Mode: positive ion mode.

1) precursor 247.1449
85.0299  34
118.0655  76 C8H8N+
143.0746  36
144.0816  89 C10H10N+
146.0608  316 C9H8NO+
147.0639  33
170.0607  40 C11H8NO+ (loss of C3H11NO)
188.0723  1000 C11H10NO2+ (loss of C3H9N)
189.0748  144
247.1465  222 C14H19N2O2+ (precursor)
Call: Composition C14H19N2O2+; not identified further. Elutes at 2.5 min.

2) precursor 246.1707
85.0284  435 C4H5O2+
86.0965  75 C5H12N+
144.0820  52 C10H10N+
146.0621  75
157.1228  36 C9H17O2+ (loss of C3H7NO2)
187.0933  114
188.0714  144
188.0982  43
202.0384  36
246.1718  1000 C12H24NO4+ (precursor)
Call: Composition C12H24NO4+; not identified further. Elutes at 2.5 min.

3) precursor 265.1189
84.0447  123 C4H6NO+
91.0542  131 C7H7+ benzyl/tropylium
101.0718  59 C4H9N2O+
129.0676  171
130.0506  1000 C5H8NO3+ (*C(CCC(N)=O)C(=O)O)
131.0528  62
136.0750  84
147.0775  154 C5H11N2O3+ (*NC(CCC(N)=O)C(=O)O)
248.0948  74
265.1191  130 C13H17N2O4+ (precursor)
Call: Phenylacetylglutamine, C13H16N2O4, [M+H]+, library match (level 2). SMILES c1(CC(=O)NC(CCC(N)=O)C(=O)O)ccccc1 Isomers are not excluded. Elutes at 2.6 min.

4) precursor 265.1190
84.0447  125 C4H6NO+
91.0540  76 C7H7+ benzyl/tropylium
101.0727  65
129.0671  64 C5H9N2O2+
130.0497  1000 C5H8NO3+ (*C(CCC(N)=O)C(=O)O)
147.0753  149
219.1187  35
247.1099  80 C13H15N2O3+ (loss of H2O)
248.0924  82 C13H14NO4+ (loss of NH3)
265.1214  145 C13H17N2O4+ (precursor)
Call: Putatively Phenylacetylglutamine (C13H16N2O4, [M+H]+): NC(=O)CCC(NC(=O)Cc1ccccc1)C(=O)O Stereochemistry is not determined. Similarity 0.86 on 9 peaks. Elutes at 2.6 min.

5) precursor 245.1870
86.0970  1000 C5H12N+
132.1048  93
141.9622  84
155.0635  88
168.0109  105
194.0989  90
199.0297  86
216.9511  120
219.0250  86
245.1877  244 C12H25N2O3+ (precursor)
Call: Composition C12H25N2O3+; not identified further. Elutes at 2.7 min.
Candidates for C12H24N2O3 [M+H]+, with the chance of each: 0.26 Leucylleucine, CC(C)CC(N)C(=O)NC(CC(C)C)C(=O)O | 0.10 H-Leu-Ile-OH, CCC(C)C(NC(=O)C(N)CC(C)C)C(=O)O | 0.04 H-Ile-Leu-OH, CCC(C)C(N)C(=O)NC(CC(C)C)C(=O)O | 0.60 something else

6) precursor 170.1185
83.0873  391
86.0612  166 C4H8NO+ (loss of C5H8O)
103.0072  208
107.0875  175
124.1118  294 C8H14N+ (loss of CH2O2)
125.0935  244
135.0810  235 C9H11O+ (loss of H2O + NH3)
142.1239  651 C8H16NO+ (loss of CO)
152.1074  244 C9H14NO+ (loss of H2O)
170.1173  1000 C9H16NO2+ (precursor)
Call: Composition C9H16NO2+; not identified further. Elutes at 3.0 min.

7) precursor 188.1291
97.1011  60 C7H13+ (loss of C2H5NO3)
107.0851  82 C8H11+ (loss of CH7NO3)
124.1128  34 C8H14N+ (loss of CH2O2 + H2O)
125.0967  152 C8H13O+ (loss of CH5NO2)
142.1255  61
152.1076  108 C9H14NO+ (loss of 2 H2O)
153.0916  104 C9H13O2+ (loss of H2O + NH3)
170.1183  1000 C9H16NO2+ (loss of H2O)
171.1210  121
Call: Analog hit: Azelaic acid | O=C(O)CCCCCCCC(=O)O | [M+H]+ | delta -0.9840 | +HN -O. Formula C9H17NO3, [M+H]+. The scaffold is a hypothesis. Elutes at 3.0 min.

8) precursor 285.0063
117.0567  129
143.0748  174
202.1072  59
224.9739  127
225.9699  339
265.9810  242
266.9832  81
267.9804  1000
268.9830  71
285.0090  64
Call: No annotation. Elutes at 3.1 min.

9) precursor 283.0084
117.0570  273 C8H7N+•
143.0721  146
158.0847  98
223.9705  401 C9H7BrNO+ (loss of C2H5NO)
225.9666  388
226.9769  92
265.9835  1000 C11H9BrNO2+ (loss of NH3)
266.9814  103
267.9802  566
283.0118  128 C11H12BrN2O2+ (precursor)
Call: C11H12BrN2O2+; most likely C11H11BrN2O2 as [M+H]+. No structure assigned. Elutes at 3.1 min.
Candidates for C11H11BrN2O2 [M+H]+, with the chance of each: 0.15 5-Bromo-tryptophan, NC(Cc1c[nH]c2ccc(Br)cc12)C(=O)O | 0.15 2-amino-3-(6-bromo-1H-indol-3-yl)propanoic acid, NC(Cc1c[nH]c2cc(Br)ccc12)C(=O)O | 0.70 something else

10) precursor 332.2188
86.0964  164 C5H12N+
128.1068  72 C7H14NO+
132.0980  40
173.1296  1000 C8H17N2O2+
174.1340  112
201.1239  654 C9H17N2O3+
202.1267  76
245.1879  69 C12H25N2O3+ (loss of C3H5NO2)
332.2166  135
Call: C15H30N3O5+; most likely C15H29N3O5 as [M+H]+. No structure assigned. Elutes at 3.1 min.
Candidates for C15H29N3O5 [M+H]+, with the chance of each: 0.23 Ser-Leu-Leu, CC(C)CC(NC(=O)C(CC(C)C)NC(=O)C(N)CO)C(=O)O | 0.09 Ser-Leu-Ile, CCC(C)C(NC(=O)C(CC(C)C)NC(=O)C(N)CO)C(=O)O | 0.07 Ser-Ile-Leu, CCC(C)C(NC(=O)C(N)CO)C(=O)NC(CC(C)C)C(=O)O | 0.05 Ser-Ile-Ile, CCC(C)C(NC(=O)C(NC(=O)C(N)CO)C(C)CC)C(=O)O | 0.56 something else

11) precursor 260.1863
85.0294  745 C4H5O2+
86.0323  76
92.0719  118 C3H10NO2+
99.0797  73
112.9932  76
136.9509  78
146.1436  73
196.1700  82 C12H22NO+ (loss of CH2O2 + H2O)
201.1156  375
260.1873  1000 C13H26NO4+ (precursor)
Call: Composition C13H26NO4+; not identified further. Elutes at 3.1 min.

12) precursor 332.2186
86.0977  194 C5H12N+
132.1022  37
173.1295  1000 C8H17N2O2+
174.1304  130
201.1246  913 C9H17N2O3+
202.1216  47
245.1884  65 C12H25N2O3+ (loss of C3H5NO2)
246.1932  39
332.2184  106 C15H30N3O5+ (precursor)
Call: C15H30N3O5+; most likely C15H29N3O5 as [M+H]+. No structure assigned. Elutes at 3.2 min.
Candidates for C15H29N3O5 [M+H]+, with the chance of each: 0.23 Ser-Leu-Leu, CC(C)CC(NC(=O)C(CC(C)C)NC(=O)C(N)CO)C(=O)O | 0.09 Ser-Leu-Ile, CCC(C)C(NC(=O)C(CC(C)C)NC(=O)C(N)CO)C(=O)O | 0.07 Ser-Ile-Leu, CCC(C)C(NC(=O)C(N)CO)C(=O)NC(CC(C)C)C(=O)O | 0.05 Ser-Ile-Ile, CCC(C)C(NC(=O)C(NC(=O)C(N)CO)C(C)CC)C(=O)O | 0.56 something else

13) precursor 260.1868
85.0289  419 C4H5O2+
88.9549  25
120.0821  27 C8H10N+
144.1010  33
151.9726  21
160.1050  29
201.1143  149 C10H17O4+ (loss of C3H9N)
218.1138  32
233.1249  21
260.1868  1000 C13H26NO4+ (precursor)
Call: Composition C13H26NO4+; not identified further. Elutes at 3.3 min.

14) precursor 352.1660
120.0811  1000 C8H10N+ phenylalanine immonium
121.0857  84
146.0615  89 C9H8NO+
159.0917  50 C10H11N2+ tryptophan immonium
175.0876  53 C10H11N2O+
188.0717  452 C11H10NO2+ (*C(Cc1c[nH]c2ccccc12)C(=O)O)
189.0757  54
205.0983  750 C11H13N2O2+ (*NC(Cc1c[nH]c2ccccc12)C(=O)O)
206.0997  49
352.1653  716 C20H22N3O3+ (precursor)
Call: Level 2: H-phe-trp-oh | C20H21N3O3 | [M+H]+ | NC(Cc1ccccc1)C(=O)NC(Cc1c[nH]c2ccccc12)C(=O)O. Elutes at 3.4 min.

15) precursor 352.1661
120.0812  1000 C8H10N+ phenylalanine immonium
121.0843  92
146.0613  78 C9H8NO+
159.0920  61 C10H11N2+ tryptophan immonium
175.0870  38 C10H11N2O+
188.0709  407 C11H10NO2+ (*C(Cc1c[nH]c2ccccc12)C(=O)O)
189.0755  65
205.0984  693 C11H13N2O2+ (*NC(Cc1c[nH]c2ccccc12)C(=O)O)
206.0993  67
352.1670  629 C20H22N3O3+ (precursor)
Call: Neutral formula C20H21N3O3 ([M+H]+); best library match H-phe-trp-oh, SMILES NC(Cc1ccccc1)C(=O)NC(Cc1c[nH]c2ccccc12)C(=O)O. Elutes at 3.4 min.

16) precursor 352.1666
120.0815  1000 C8H10N+ phenylalanine immonium
121.0846  78
146.0596  133
159.0915  53 C10H11N2+ tryptophan immonium
175.0897  55
188.0711  452 C11H10NO2+ (*C(Cc1c[nH]c2ccccc12)C(=O)O)
189.0729  68
205.0982  709 C11H13N2O2+ (*NC(Cc1c[nH]c2ccccc12)C(=O)O)
206.1024  101
352.1672  699 C20H22N3O3+ (precursor)
Call: Putatively H-phe-trp-oh (C20H21N3O3, [M+H]+): NC(Cc1ccccc1)C(=O)NC(Cc1c[nH]c2ccccc12)C(=O)O. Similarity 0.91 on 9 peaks. Elutes at 3.4 min.

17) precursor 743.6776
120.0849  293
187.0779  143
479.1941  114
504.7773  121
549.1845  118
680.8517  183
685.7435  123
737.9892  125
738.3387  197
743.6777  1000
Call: Not annotated. Elutes at 3.5 min.

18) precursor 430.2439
115.0419  45
116.0407  19
123.1172  160 C9H15+
159.0655  152 C7H11O4+
216.1246  561 C10H18NO4+
217.1302  49
299.1361  18
395.1344  22
430.2442  1000 C21H36NO8+ (precursor)
Call: C21H36NO8+; most likely C21H35NO8 as [M+H]+. No structure assigned. Elutes at 3.5 min.
Candidates for C21H35NO8 [M+H]+, with the chance of each: 0.53 COC(=O)CCC(=O)OCCN1C(C)(C)CC(OC(=O)CCC(=O)OC)CC1(C)C | 0.47 something else

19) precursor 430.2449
99.0437  28 C5H7O2+
115.0386  38 C5H7O3+
123.1173  108 C9H15+
159.0652  111 C7H11O4+
216.1246  656 C10H18NO4+
217.1279  69
298.1967  28
395.1384  27
414.1553  33
430.2456  1000 C21H36NO8+ (precursor)
Call: C21H36NO8+; most likely C21H35NO8 as [M+H]+. No structure assigned. Elutes at 3.5 min.
Candidates for C21H35NO8 [M+H]+, with the chance of each: 0.53 COC(=O)CCC(=O)OCCN1C(C)(C)CC(OC(=O)CCC(=O)OC)CC1(C)C | 0.47 something else

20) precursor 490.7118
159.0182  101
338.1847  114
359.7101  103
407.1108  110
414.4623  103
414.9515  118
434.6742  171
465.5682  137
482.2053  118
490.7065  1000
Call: Not annotated. Elutes at 3.6 min.

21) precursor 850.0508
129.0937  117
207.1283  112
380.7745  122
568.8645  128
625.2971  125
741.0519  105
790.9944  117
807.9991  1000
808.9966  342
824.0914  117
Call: No confident match or formula. Elutes at 3.7 min.

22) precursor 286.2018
85.0286  475 C4H5O2+
97.1030  27
125.0965  39 C8H13O+
171.0690  23
214.0600  22
227.1281  184 C12H19O4+ (loss of C3H9N)
228.1308  41
242.0993  20
265.0843  31
286.2029  1000 C15H28NO4+ (precursor)
Call: Composition C15H28NO4+; not identified further. Elutes at 3.9 min.

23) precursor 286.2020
85.0289  468 C4H5O2+
86.0322  17
97.1022  14
144.1015  28
227.1293  158 C12H19O4+ (loss of C3H9N)
228.1339  23
286.2022  1000 C15H28NO4+ (precursor)
Call: Composition C15H28NO4+; not identified further. Elutes at 3.9 min.

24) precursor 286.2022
85.0286  396 C4H5O2+
86.0319  19
97.1021  24 C7H13+
144.1023  26 C7H14NO2+
227.1288  139 C12H19O4+ (loss of C3H9N)
228.1312  18
286.2026  1000 C15H28NO4+ (precursor)
Call: Composition C15H28NO4+; not identified further. Elutes at 3.9 min.

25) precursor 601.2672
224.1065  137
225.1058  153
227.1188  107 C14H15N2O+
255.1124  668 C12H17NO5+•
283.1089  129 C16H15N2O3+
285.1254  396 C16H17N2O3+
299.1394  226 C17H19N2O3+
301.1195  422 C16H17N2O4+
301.1524  183 C12H21N4O5+
601.2676  1000 C33H37N4O7+ (precursor)
Call: C33H37N4O7+; most likely C33H36N4O7 as [M+H]+. No structure assigned. Likely class: Tetrapyrroles and derivatives. Elutes at 4.0 min.

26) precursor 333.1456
227.1190  181 C14H15N2O+
240.0872  162 C11H14NO5+ (loss of C6H7N)
241.1029  84
255.1121  1000 C12H17NO5+•
256.1172  302
257.1271  106
283.1127  105
301.1201  958 C16H17N2O4+ (loss of CH4O)
302.1207  177
331.2068  79
Call: C17H21N2O5+; most likely C17H20N2O5 as [M+H]+. No structure assigned. Elutes at 4.1 min.

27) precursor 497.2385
187.1443  111
199.1541  102
215.1454  145 C15H19O+
229.1968  99 C17H25+
239.1802  214 C18H23+
257.1916  726 C18H25O+
285.1868  299 C19H25O2+
303.1985  1000 C19H27O3+
304.2012  252
321.2054  293
Call: Composition C25H37O10+; not identified further. Elutes at 4.2 min.

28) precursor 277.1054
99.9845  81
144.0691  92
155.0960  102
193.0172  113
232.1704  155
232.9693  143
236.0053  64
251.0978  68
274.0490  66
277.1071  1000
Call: No annotation. Elutes at 4.2 min.

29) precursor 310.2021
81.0718  74
85.0287  488 C4H5O2+
113.0956  53
144.1014  73
151.0770  54 C9H11O2+
157.0499  157 C7H9O4+
202.9238  55
258.1163  66
269.1010  55
310.2027  1000 C17H28NO4+ (precursor)
Call: Composition C17H28NO4+; not identified further. Elutes at 4.2 min.

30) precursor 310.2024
79.0541  72 C6H7+
85.0286  530 C4H5O2+
121.1028  83
123.0436  58
131.0865  49 C10H11+
149.1014  45
157.0499  66 C7H9O4+
251.1265  197
281.0318  44
310.2013  1000 C17H28NO4+ (precursor)
Call: Composition C17H28NO4+; not identified further. Likely class: Fatty Acyls. Elutes at 4.3 min.

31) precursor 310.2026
81.0700  79 C6H9+
85.0291  459 C4H5O2+
105.0719  109
121.1026  53 C9H13+
144.1026  44 C7H14NO2+
157.0554  49
162.0535  50
251.1236  127
264.0595  55
310.2032  1000 C17H28NO4+ (precursor)
Call: Composition C17H28NO4+; not identified further. Elutes at 4.3 min.

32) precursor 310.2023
81.0695  71 C6H9+
85.0291  821 C4H5O2+
105.0681  80
121.1005  120
131.0927  73
157.0489  60
246.0477  81
251.1250  71
298.7014  75
310.2013  1000 C17H28NO4+ (precursor)
Call: Composition C17H28NO4+; not identified further. Elutes at 4.3 min.

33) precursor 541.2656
225.1653  187 C17H21+
243.1719  127
299.2072  131
329.2130  686 C21H29O3+
330.2182  206
331.2243  129
347.2222  1000 C21H31O4+
348.2313  189 C21H32O4+•
365.2282  352
366.2426  240 C21H34O5+•
Call: C27H41O11+; most likely C27H40O11 as [M+H]+. No structure assigned. Elutes at 4.4 min.
Candidates for C27H40O11 [M+H]+, with the chance of each: 0.34 CC12CCC(OC3OC(C(=O)O)C(O)C(O)C3O)CC1CCC1C2C(=O)CC2(C)C1CCC2(O)C(=O)CO | 0.25 CC12CCC(O)CC1CCC1C2C(=O)CC2(C)C1CCC2(O)C(=O)COC1OC(C(=O)O)C(O)C(O)C1O | 0.41 something else

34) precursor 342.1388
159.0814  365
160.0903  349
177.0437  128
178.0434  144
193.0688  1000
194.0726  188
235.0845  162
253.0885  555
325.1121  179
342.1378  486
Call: Unassigned. Elutes at 4.4 min.

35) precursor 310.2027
85.0290  521 C4H5O2+
86.0340  22
93.0699  17
107.0497  36 C7H7O+
121.1012  42 C9H13+
123.0418  16
144.1022  25 C7H14NO2+
149.0918  23
251.1297  106 C14H19O4+ (loss of C3H9N)
310.2022  1000 C17H28NO4+ (precursor)
Call: Fragments are those of a acylcarnitine. Mass fits CAR 10:3, C17H27NO4, as [M+H]+. Elutes at 4.5 min.

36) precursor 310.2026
85.0289  508 C4H5O2+
86.0305  25
93.0703  30 C7H9+
107.0475  17
121.1033  25
149.0977  27 C10H13O+
167.1079  20
251.1291  106 C14H19O4+ (loss of C3H9N)
252.1331  24
310.2026  1000 C17H28NO4+ (precursor)
Call: Level 3: CAR 10:3 | C17H27NO4 | [M+H]+. The chain is known only by its carbons and double bonds. Elutes at 4.5 min.

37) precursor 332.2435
85.0290  479 C4H5O2+
135.1180  51 C10H15+
144.1023  50 C7H14NO2+
145.0507  72 C6H9O4+
193.1450  32 C9H21O4+
253.0878  33
273.1740  42
311.2042  32
314.0788  33
332.2450  1000 C17H34NO5+ (precursor)
Call: Lipid: CAR 10:0;O (C17H33NO5, [M+H]+). The places of the oxygens and of any double bond are not determined. Elutes at 4.6 min.

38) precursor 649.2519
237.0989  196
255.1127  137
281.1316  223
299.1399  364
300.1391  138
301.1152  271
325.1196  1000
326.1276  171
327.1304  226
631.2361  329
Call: Unassigned. Elutes at 4.8 min.

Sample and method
Sample origin: Homo sapiens
Acquired on: maXis 4G
Preparation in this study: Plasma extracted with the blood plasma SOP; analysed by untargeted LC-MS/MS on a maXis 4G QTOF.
Clinical group: healthy
Material: blood plasma
Project: Nobel twin study blood plasma
MassIVE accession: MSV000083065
